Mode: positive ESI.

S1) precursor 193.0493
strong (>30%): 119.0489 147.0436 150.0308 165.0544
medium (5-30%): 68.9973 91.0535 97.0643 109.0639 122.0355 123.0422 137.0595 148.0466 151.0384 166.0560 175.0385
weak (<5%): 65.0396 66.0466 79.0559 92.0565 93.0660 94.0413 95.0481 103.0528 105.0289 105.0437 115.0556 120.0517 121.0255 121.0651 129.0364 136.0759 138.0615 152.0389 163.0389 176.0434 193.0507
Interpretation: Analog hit: 4,6,8-trihydroxy-3-methyl-3,4-dihydroisochromen-1-one | CC1OC(=O)c2c(O)cc(O)cc2C1O | [M+H]+ | delta -18.0106 | -H2O. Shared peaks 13, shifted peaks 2. Ion formula C10H9O4+. The formula is firmer than the structure. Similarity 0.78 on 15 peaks. RT = 3.3 min.
Peaks: 193.0507 = C10H9O4+ (precursor) | 175.0385 = C10H7O3+ (loss of H2O) | 165.0544 = C9H9O3+ (loss of CO) | 151.0384 = C8H7O3+ (loss of C2H2O) | 150.0308 = C8H6O3+• | 147.0436 = C9H7O2+ (loss of CH2O2) | 137.0595 = C8H9O2+ (loss of C2O2) | 122.0355 = C7H6O2+• | 119.0489 = C8H7O+ (loss of C2H2O3) | 109.0639 = C7H9O+ (loss of C3O3) | 95.0481 = C6H7O+ (loss of C4H2O3) | 91.0535 = C7H7+ (loss of C3H2O4)

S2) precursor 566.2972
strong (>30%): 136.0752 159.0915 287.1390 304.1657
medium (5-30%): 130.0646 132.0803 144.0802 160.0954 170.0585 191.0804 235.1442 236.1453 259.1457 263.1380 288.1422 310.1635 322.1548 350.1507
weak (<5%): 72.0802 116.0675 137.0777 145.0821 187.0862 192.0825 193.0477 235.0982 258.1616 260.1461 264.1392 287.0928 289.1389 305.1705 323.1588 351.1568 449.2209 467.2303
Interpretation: C30H40N5O6+; most likely C30H39N5O6 as [M+H]+. No structure assigned. Likely class: Polypeptides. (p = 0.99). RT = 3.4 min.
Ranked candidates for C30H39N5O6 [M+H]+: CC(C)C(N)C(=O)NC(Cc1ccc(O)cc1)C(=O)NC(Cc1c[nH]c2ccccc12)C(=O)NC(C(=O)O)C(C)C (in silico) 0.19 | not listed 0.81
Peaks: 350.1507 = C22H22O4+• | 322.1548 = C19H20N3O2+ | 310.1635 = C16H24NO5+ | 287.1390 = C16H19N2O3+ | 263.1380 = C14H19N2O3+ | 235.1442 = C13H19N2O2+ | 191.0804 = C10H11N2O2+ | 159.0915 = C10H11N2+ | 144.0802 = C10H10N+ | 136.0752 = C8H10NO+ | 132.0803 = C9H10N+ | 130.0646 = C9H8N+

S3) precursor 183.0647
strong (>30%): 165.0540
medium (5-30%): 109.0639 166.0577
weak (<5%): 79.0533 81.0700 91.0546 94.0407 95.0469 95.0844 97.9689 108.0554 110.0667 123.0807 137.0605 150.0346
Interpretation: C9H11O4+; most likely C9H10O4 as [M+H]+. No structure assigned. (p = 0.99). RT = 3.1 min.
Ranked candidates for C9H10O4 [M+H]+: b-Orcinolcarboxylic acid, Cc1cc(O)c(C)c(O)c1C(=O)O 0.14 | not listed 0.86
Peaks: 165.0540 = C9H9O3+ (loss of H2O) | 109.0639 = C7H9O+ (loss of C2H2O3) | 81.0700 = C6H9+ (loss of C3H2O4) | 79.0533 = C6H7+ (loss of C3H4O4)

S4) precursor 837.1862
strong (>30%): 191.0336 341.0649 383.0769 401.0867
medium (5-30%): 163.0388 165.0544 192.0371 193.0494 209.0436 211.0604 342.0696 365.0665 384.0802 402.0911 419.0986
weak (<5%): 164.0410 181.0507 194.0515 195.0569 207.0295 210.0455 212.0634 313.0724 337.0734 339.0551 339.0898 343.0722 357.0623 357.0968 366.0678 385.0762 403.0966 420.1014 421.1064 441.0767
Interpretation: Ion formula C40H37O20+; adduct and structure open. (p = 0.95). RT = 3.0 min.
Peaks: 401.0867 = C20H17O9+ | 357.0968 = C19H17O7+ | 341.0649 = C18H13O7+ | 211.0604 = C10H11O5+ | 209.0436 = C10H9O5+ | 193.0494 = C10H9O4+ | 191.0336 = C10H7O4+ | 165.0544 = C9H9O3+ | 163.0388 = C9H7O3+

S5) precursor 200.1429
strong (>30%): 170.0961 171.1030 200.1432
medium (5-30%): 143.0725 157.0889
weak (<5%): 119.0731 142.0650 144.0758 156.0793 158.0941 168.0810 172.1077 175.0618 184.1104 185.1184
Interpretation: C14H18N+; most likely C14H17N as [M+H]+. No structure assigned. Likely class: Quinolines and derivatives. (p = 0.98). RT = 3.1 min.
Peaks: 200.1432 = C14H18N+ (precursor) | 171.1030 = C12H13N+• | 170.0961 = C12H12N+ (loss of C2H6) | 157.0889 = C11H11N+• | 143.0725 = C10H9N+•

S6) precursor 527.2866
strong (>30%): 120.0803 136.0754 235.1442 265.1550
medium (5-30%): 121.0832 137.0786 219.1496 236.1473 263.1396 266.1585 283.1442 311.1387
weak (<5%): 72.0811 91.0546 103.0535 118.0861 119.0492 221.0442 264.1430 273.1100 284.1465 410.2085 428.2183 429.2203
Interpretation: C28H39N4O6+; most likely C28H38N4O6 as [M+H]+. No structure assigned. Likely class: Polypeptides. (p = 1.00). RT = 3.4 min.
Ranked candidates for C28H38N4O6 [M+H]+: CC(C)C(N)C(=O)NC(Cc1ccc(O)cc1)C(=O)NC(Cc1ccccc1)C(=O)NC(C(=O)O)C(C)C (in silico) 0.19 | not listed 0.81
Peaks: 311.1387 = C18H19N2O3+ | 283.1442 = C17H19N2O2+ | 235.1442 = C13H19N2O2+ | 219.1496 = C13H19N2O+ | 136.0754 = C8H10NO+ | 120.0803 = C8H10N+ | 72.0811 = C4H10N+

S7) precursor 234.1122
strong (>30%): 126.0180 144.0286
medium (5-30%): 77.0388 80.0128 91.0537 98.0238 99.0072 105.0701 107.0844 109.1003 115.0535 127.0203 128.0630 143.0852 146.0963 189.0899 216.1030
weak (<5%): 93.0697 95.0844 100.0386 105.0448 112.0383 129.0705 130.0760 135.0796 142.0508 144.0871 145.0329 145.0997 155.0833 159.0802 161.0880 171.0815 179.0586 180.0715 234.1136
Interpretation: C13H16NO3+; most likely C13H15NO3 as [M+H]+. No structure assigned. (p = 0.97). RT = 3.2 min.
Ranked candidates for C13H15NO3 [M+H]+: CC=CC=C(C)C=CC(O)=C1C(=O)CNC1=O (in silico) 0.15 | CC=CC1OC(=C2C(=O)CN=C2O)C=CC1C 0.09 | not listed 0.76
Peaks: 234.1136 = C13H16NO3+ (precursor) | 189.0899 = C12H13O2+ (loss of CH3NO) | 146.0963 = C10H12N+ (loss of C3H4O3) | 143.0852 = C11H11+ (loss of C2H5NO3) | 126.0180 = C5H4NO3+ (loss of C8H12) | 115.0535 = C9H7+ (loss of C4H9NO3) | 109.1003 = C8H13+ (loss of C5H3NO3) | 107.0844 = C8H11+ (loss of C5H5NO3) | 105.0701 = C8H9+ (loss of C5H7NO3) | 100.0386 = C4H6NO2+ (loss of C9H10O) | 99.0072 = C4H3O3+ (loss of C9H13N) | 98.0238 = C4H4NO2+ (loss of C9H12O) | 93.0697 = C7H9+ (loss of C6H7NO3) | 91.0537 = C7H7+ (loss of C6H9NO3) | 80.0128 = C4H2NO+ (loss of C9H14O2) | 77.0388 = C6H5+ (loss of C7H11NO3)

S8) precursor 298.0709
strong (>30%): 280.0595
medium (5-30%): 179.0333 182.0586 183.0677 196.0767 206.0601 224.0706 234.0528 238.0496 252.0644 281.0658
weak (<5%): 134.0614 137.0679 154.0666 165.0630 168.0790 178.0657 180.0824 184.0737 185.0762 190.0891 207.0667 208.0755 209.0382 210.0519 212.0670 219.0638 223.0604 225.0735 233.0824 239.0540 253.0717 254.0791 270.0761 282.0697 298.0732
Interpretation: C16H12NO5+; most likely C16H11NO5 as [M+H]+. No structure assigned. (p = 0.95). RT = 2.9 min.
Ranked candidates for C16H11NO5 [M+H]+: O=C(O)C=Cc1coc(C=C2Oc3ccccc3NC2=O)c1 0.06 | O=C(O)C=Cc1ccc(C=C2Oc3ccccc3NC2=O)o1 0.05 | not listed 0.89
Peaks: 298.0732 = C16H12NO5+ (precursor) | 280.0595 = C16H10NO4+ (loss of H2O) | 252.0644 = C15H10NO3+ (loss of CH2O2) | 238.0496 = C14H8NO3+ (loss of C2H4O2) | 224.0706 = C14H10NO2+ (loss of C2H2O3) | 206.0601 = C14H8NO+ (loss of C2H4O4) | 182.0586 = C12H8NO+ (loss of C4H4O4) | 179.0333 = C9H7O4+ (loss of C7H5NO)

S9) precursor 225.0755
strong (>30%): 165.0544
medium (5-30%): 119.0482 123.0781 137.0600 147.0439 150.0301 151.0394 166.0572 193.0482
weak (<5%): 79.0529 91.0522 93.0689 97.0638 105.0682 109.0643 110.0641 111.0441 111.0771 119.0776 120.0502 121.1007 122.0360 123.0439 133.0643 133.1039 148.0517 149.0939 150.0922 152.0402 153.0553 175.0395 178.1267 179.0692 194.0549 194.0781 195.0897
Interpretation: C11H13O5+; most likely C11H12O5 as [M+H]+. No structure assigned. (p = 0.94). RT = 3.3 min.
Peaks: 193.0482 = C10H9O4+ (loss of CH4O) | 165.0544 = C9H9O3+ (loss of C2H4O2) | 151.0394 = C8H7O3+ (loss of C3H6O2) | 150.0301 = C8H6O3+• | 147.0439 = C9H7O2+ (loss of C2H6O3) | 137.0600 = C8H9O2+ (loss of C3H4O3) | 123.0439 = C7H7O2+ (loss of C4H6O3) | 119.0482 = C8H7O+ (loss of C3H6O4)

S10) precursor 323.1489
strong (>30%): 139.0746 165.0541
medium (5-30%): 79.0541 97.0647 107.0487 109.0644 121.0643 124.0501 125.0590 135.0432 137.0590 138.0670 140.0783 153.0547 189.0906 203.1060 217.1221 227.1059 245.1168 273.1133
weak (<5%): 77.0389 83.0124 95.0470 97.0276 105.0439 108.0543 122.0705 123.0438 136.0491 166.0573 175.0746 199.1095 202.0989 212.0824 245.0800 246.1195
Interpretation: C17H23O6+; most likely C17H22O6 as [M+H]+. No structure assigned. Likely class: Benzene and substituted derivatives. (p = 0.99). RT = 3.2 min.
Ranked candidates for C17H22O6 [M+H]+: COC1(C)C(O)C(=O)C(C)=C(Oc2cc(C)cc(O)c2C)C1O 0.47 | Aculeatusquinone C, COC1(C)C(O)C(O)=C(C)C(=O)C1Oc1cc(C)cc(O)c1C 0.04 | not listed 0.49
Peaks: 245.1168 = C15H17O3+ (loss of C2H6O3) | 245.0800 = C14H13O4+ (loss of C3H10O2) | 227.1059 = C15H15O2+ (loss of C2H8O4) | 217.1221 = C14H17O2+ (loss of C3H6O4) | 203.1060 = C13H15O2+ (loss of C4H8O4) | 189.0906 = C12H13O2+ (loss of C5H10O4) | 165.0541 = C9H9O3+ (loss of C8H14O3) | 153.0547 = C8H9O3+ (loss of C9H14O3) | 139.0746 = C8H11O2+ (loss of C9H12O4) | 138.0670 = C8H10O2+• | 137.0590 = C8H9O2+ (loss of C9H14O4) | 135.0432 = C8H7O2+ (loss of C9H16O4) | 125.0590 = C7H9O2+ (loss of C10H14O4) | 121.0643 = C8H9O+ | 109.0644 = C7H9O+ | 107.0487 = C7H7O+ | 97.0647 = C6H9O+ | 97.0276 = C5H5O2+ | 83.0124 = C4H3O2+ | 79.0541 = C6H7+ | 77.0389 = C6H5+

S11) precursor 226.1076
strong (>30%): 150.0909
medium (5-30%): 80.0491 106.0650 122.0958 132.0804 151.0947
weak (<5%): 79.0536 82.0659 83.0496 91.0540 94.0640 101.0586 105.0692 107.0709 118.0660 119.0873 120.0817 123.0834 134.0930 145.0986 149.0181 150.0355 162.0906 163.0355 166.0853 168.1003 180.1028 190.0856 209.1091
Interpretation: C11H16NO4+; most likely C11H15NO4 as [M+H]+. No structure assigned. (p = 0.95). RT = 2.9 min.
Ranked candidates for C11H15NO4 [M+H]+: O=C(O)CCCCn1cccc1C(=O)CO (in silico) 0.13 | not listed 0.87
Peaks: 162.0906 = C10H12NO+ (loss of CH2O2 + H2O) | 150.0909 = C9H12NO+ (loss of C2H4O3) | 132.0804 = C9H10N+ (loss of C2H6O4) | 122.0958 = C8H12N+ (loss of C3H4O4) | 106.0650 = C7H8N+ (loss of C4H8O4) | 101.0586 = C5H9O2+ (loss of C6H7NO2) | 80.0491 = C5H6N+ (loss of C6H10O4)

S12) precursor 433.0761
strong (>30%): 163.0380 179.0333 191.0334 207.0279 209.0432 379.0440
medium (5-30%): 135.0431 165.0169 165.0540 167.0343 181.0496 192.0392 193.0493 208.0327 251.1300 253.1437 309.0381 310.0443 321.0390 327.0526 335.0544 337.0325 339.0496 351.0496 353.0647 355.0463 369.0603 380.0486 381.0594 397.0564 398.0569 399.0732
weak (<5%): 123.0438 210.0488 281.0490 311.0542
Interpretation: Ion formula C20H17O11+; adduct and structure open. (p = 0.92). RT = 3.2 min.
Peaks: 379.0440 = C20H11O8+ (loss of 3 H2O) | 369.0603 = C19H13O8+ (loss of CH2O2 + H2O) | 353.0647 = C19H13O7+ (loss of CH4O4) | 351.0496 = C19H11O7+ (loss of CH6O4) | 339.0496 = C18H11O7+ (loss of C2H6O4) | 335.0544 = C19H11O6+ (loss of CH6O5) | 311.0542 = C17H11O6+ (loss of C3H6O5) | 309.0381 = C17H9O6+ (loss of C3H8O5) | 209.0432 = C10H9O5+ | 207.0279 = C10H7O5+ | 193.0493 = C10H9O4+ | 191.0334 = C10H7O4+ | 181.0496 = C9H9O4+ | 179.0333 = C9H7O4+ | 167.0343 = C8H7O4+ | 165.0540 = C9H9O3+ | 165.0169 = C8H5O4+ | 163.0380 = C9H7O3+ | 135.0431 = C8H7O2+ | 123.0438 = C7H7O2+

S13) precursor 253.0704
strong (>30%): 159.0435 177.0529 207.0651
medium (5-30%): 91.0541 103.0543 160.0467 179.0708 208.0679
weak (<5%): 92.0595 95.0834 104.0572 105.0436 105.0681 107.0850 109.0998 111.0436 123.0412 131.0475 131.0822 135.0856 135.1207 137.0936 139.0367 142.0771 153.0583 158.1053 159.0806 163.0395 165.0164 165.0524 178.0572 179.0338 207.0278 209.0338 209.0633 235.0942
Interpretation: Ion formula C12H13O6+; adduct and structure open. This ion alone may not settle the call. (p = 0.93). RT = 3.0 min.
Peaks: 207.0651 = C11H11O4+ (loss of CH2O2) | 159.0435 = C10H7O2+ (loss of C2H6O4) | 103.0543 = C8H7+ (loss of C4H6O6) | 91.0541 = C7H7+ (loss of C5H6O6)

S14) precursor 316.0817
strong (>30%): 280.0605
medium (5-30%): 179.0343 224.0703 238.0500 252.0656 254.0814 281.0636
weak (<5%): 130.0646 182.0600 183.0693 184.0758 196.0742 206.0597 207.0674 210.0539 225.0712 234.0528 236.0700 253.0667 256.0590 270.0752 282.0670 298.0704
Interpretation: C16H14NO6+; most likely C16H13NO6 as [M+H]+. No structure assigned. (p = 0.99). RT = 3.0 min.
Peaks: 280.0605 = C16H10NO4+ (loss of 2 H2O) | 254.0814 = C15H12NO3+ (loss of CH2O3) | 252.0656 = C15H10NO3+ (loss of CH2O2 + H2O) | 238.0500 = C14H8NO3+ (loss of C2H6O3) | 224.0703 = C14H10NO2+ (loss of C2H4O4) | 179.0343 = C9H7O4+ (loss of C7H7NO2)

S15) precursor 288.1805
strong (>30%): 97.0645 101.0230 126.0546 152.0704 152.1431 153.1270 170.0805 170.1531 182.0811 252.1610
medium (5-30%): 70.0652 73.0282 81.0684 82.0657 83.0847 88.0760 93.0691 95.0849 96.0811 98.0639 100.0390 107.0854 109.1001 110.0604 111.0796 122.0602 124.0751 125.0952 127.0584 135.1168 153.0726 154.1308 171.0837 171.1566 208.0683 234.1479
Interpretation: C14H26NO5+; most likely C14H25NO5 as [M+H]+. No structure assigned. (p = 0.91). RT = 3.4 min.
Ranked candidates for C14H25NO5 [M+H]+: CCCCCC(O)CC(=O)C(C)NC(=O)CCC(=O)O (in silico) 0.10 | not listed 0.90
Peaks: 234.1479 = C14H20NO2+ (loss of 3 H2O) | 170.1531 = C10H20NO+ (loss of C4H6O4) | 170.0805 = C8H12NO3+ (loss of C6H14O2) | 153.1270 = C10H17O+ (loss of C4H9NO4) | 152.1431 = C10H18N+ (loss of C4H8O5) | 152.0704 = C8H10NO2+ (loss of C6H16O3) | 135.1168 = C10H15+ (loss of C4H11NO5) | 126.0546 = C6H8NO2+ (loss of C8H18O3) | 125.0952 = C8H13O+ (loss of C6H13NO4) | 124.0751 = C7H10NO+ (loss of C7H16O4) | 122.0602 = C7H8NO+ (loss of C7H18O4) | 111.0796 = C7H11O+ (loss of C7H15NO4) | 110.0604 = C6H8NO+ (loss of C8H18O4) | 109.1001 = C8H13+ (loss of C6H13NO5) | 107.0854 = C8H11+ (loss of C6H15NO5) | 101.0230 = C4H5O3+ (loss of C10H21NO2) | 100.0390 = C4H6NO2+ (loss of C10H20O3) | 97.0645 = C6H9O+ (loss of C8H17NO4) | 96.0811 = C6H10N+ (loss of C8H16O5) | 95.0849 = C7H11+ (loss of C7H15NO5) | 93.0691 = C7H9+ (loss of C7H17NO5) | 88.0760 = C4H10NO+ | 83.0847 = C6H11+ | 82.0657 = C5H8N+ | 73.0282 = C3H5O2+ | 70.0652 = C4H8N+

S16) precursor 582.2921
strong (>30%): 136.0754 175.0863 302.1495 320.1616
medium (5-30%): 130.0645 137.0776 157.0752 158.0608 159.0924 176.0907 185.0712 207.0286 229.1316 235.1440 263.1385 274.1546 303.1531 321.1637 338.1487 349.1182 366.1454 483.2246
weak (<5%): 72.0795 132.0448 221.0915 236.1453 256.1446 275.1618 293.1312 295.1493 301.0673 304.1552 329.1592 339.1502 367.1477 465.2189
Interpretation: C30H40N5O7+; most likely C30H39N5O7 as [M+H]+. No structure assigned. (p = 0.92). RT = 3.1 min.
Peaks: 366.1454 = C22H22O5+• | 349.1182 = C20H17N2O4+ | 338.1487 = C19H20N3O3+ | 302.1495 = C16H20N3O3+ | 274.1546 = C15H20N3O2+ | 263.1385 = C14H19N2O3+ | 256.1446 = C15H18N3O+ | 235.1440 = C13H19N2O2+ | 207.0286 = C10H7O5+ | 185.0712 = C11H9N2O+ | 175.0863 = C10H11N2O+ | 157.0752 = C10H9N2+ | 136.0754 = C8H10NO+ | 132.0448 = C8H6NO+ | 130.0645 = C9H8N+

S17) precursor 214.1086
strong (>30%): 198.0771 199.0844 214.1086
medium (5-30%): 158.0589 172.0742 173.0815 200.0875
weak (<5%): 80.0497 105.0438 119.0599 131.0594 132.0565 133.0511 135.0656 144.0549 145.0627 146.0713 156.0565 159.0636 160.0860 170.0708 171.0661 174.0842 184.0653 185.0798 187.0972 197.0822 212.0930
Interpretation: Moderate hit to 2-Amino-3,8-dimethylimidazo-[4,5-f]quinoxaline (MeIQx), Cc1cnc2ccc3c(nc(N)n3C)c2n1; C11H11N5 as [M+H]+. The formula is firmer than the structure. (Diazanaphthalenes). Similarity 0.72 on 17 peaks. RT = 2.9 min.
Peaks: 214.1086 = C11H12N5+ (precursor) | 199.0844 = C10H9N5+• | 198.0771 = C10H8N5+ (loss of CH4) | 197.0822 = C11H9N4+ (loss of NH3) | 187.0972 = C10H11N4+ (loss of HCN) | 173.0815 = C9H9N4+ (loss of C2H3N) | 172.0742 = C9H8N4+• | 171.0661 = C9H7N4+ (loss of C2H5N) | 170.0708 = C10H8N3+ (loss of CH4N2) | 160.0860 = C9H10N3+ (loss of C2H2N2) | 146.0713 = C8H8N3+ (loss of C3H4N2) | 144.0549 = C8H6N3+ (loss of C3H6N2) | 119.0599 = C7H7N2+ (loss of C4H5N3)

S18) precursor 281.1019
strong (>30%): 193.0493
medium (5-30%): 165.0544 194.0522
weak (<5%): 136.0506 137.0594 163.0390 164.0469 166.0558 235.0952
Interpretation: Ion formula probably C14H17O6+. (p = 0.87). RT = 3.4 min.
Peaks: 193.0493 = C10H9O4+ (loss of C4H8O2) | 165.0544 = C9H9O3+ (loss of C5H8O3)

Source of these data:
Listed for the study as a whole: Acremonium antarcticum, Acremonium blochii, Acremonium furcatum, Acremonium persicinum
MS platform: impact HD
Preparation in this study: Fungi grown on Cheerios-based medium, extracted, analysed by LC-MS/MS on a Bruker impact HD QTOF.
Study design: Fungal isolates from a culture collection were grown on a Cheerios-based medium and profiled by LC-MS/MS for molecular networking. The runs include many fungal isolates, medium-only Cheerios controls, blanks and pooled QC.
Sample metadata: method: LC-MS/MS, Bruker impact HD; medium: Cheerios-based medium
Study: Metabolomic fungi samples grown on a Cheerios-based medium
